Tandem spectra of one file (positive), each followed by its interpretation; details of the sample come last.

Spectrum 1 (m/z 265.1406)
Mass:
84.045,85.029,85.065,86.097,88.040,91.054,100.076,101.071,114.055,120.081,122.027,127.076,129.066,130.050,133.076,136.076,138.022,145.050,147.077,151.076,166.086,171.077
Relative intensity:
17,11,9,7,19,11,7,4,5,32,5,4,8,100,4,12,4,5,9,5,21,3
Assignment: The ion is C10H21N2O6+. This ion alone may not settle the call. Retention 33 s.
Peak assignments: m/z 84.045 C4H6NO+; m/z 85.029 C4H5O2+; m/z 85.065 C5H9O+; m/z 86.097 C5H12N+; m/z 88.040 C3H6NO2+; m/z 91.054 C7H7+; m/z 100.076 C5H10NO+; m/z 114.055 C5H8NO2+; m/z 120.081 C8H10N+; m/z 127.076 C7H11O2+; m/z 129.066 C5H9N2O2+; m/z 130.050 C5H8NO3+; m/z 136.076 C8H10NO+; m/z 145.050 C6H9O4+; m/z 147.077 C5H11N2O3+; m/z 151.076 C9H11O2+; m/z 166.086 C9H12NO2+ (loss of CH9NO4)

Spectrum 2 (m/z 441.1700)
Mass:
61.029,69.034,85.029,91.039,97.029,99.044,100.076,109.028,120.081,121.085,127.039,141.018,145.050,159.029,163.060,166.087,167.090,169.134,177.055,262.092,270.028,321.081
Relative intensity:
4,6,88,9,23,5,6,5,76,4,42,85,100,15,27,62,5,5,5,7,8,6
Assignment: Ion C16H29N2O12+, likely [M+NH4]+ of C16H25NO12; structure open. Retention 36 s.
Peak assignments: m/z 61.029 C2H5O2+; m/z 69.034 C4H5O+; m/z 85.029 C4H5O2+; m/z 91.039 C3H7O3+; m/z 97.029 C5H5O2+; m/z 99.044 C5H7O2+; m/z 100.076 C5H10NO+; m/z 109.028 C6H5O2+; m/z 120.081 C8H10N+; m/z 127.039 C6H7O3+; m/z 141.018 C6H5O4+; m/z 145.050 C6H9O4+; m/z 159.029 C6H7O5+; m/z 163.060 C6H11O5+; m/z 166.087 C9H12NO2+; m/z 169.134 C9H17N2O+; m/z 177.055 C10H9O3+; m/z 262.092 C10H16NO7+; m/z 321.081 C12H17O10+

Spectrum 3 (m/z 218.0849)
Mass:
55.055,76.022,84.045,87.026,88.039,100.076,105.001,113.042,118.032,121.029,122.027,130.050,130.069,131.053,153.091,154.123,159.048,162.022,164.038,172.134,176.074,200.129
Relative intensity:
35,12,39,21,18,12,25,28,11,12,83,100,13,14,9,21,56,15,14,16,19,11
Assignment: Ion C9H16NO3S+, likely [M+H]+ of C9H15NO3S; structure open. Retention 67 s.
Peak assignments: m/z 55.055 C4H7+; m/z 76.022 C2H6NS+; m/z 84.045 C4H6NO+; m/z 87.026 C4H7S+; m/z 88.039 C3H6NO2+; m/z 100.076 C5H10NO+; m/z 105.001 C3H5O2S+; m/z 113.042 C6H9S+; m/z 118.032 C4H8NOS+; m/z 121.029 C7H5O2+ (loss of C2H11NOS); m/z 122.027 C3H8NO2S+ (loss of C6H8O); m/z 130.050 C5H8NO3+ (loss of C4H8S); m/z 130.069 C6H12NS+ (loss of C3H4O3); m/z 153.091 C9H13O2+ (loss of H3NOS); m/z 154.123 C9H16NO+ (loss of O2S); m/z 159.048 C7H11O2S+ (loss of C2H5NO); m/z 162.022 C5H8NO3S+ (loss of C4H8); m/z 164.038 C5H10NO3S+ (loss of C4H6); m/z 176.074 C7H14NO2S+ (loss of C2H2O)

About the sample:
Organism or sample type: Homo sapiens
Acquired on: Q Exactive
Preparation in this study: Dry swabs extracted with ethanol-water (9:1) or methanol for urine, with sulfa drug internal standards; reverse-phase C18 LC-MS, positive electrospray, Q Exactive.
Material: urine
Extract: methanol
Method: C18 positive ESI, Q Exactive
Clinical group: healthy
Project: Amerindians UrbanizationGradient
Keywords: feces, urine, skin, urban
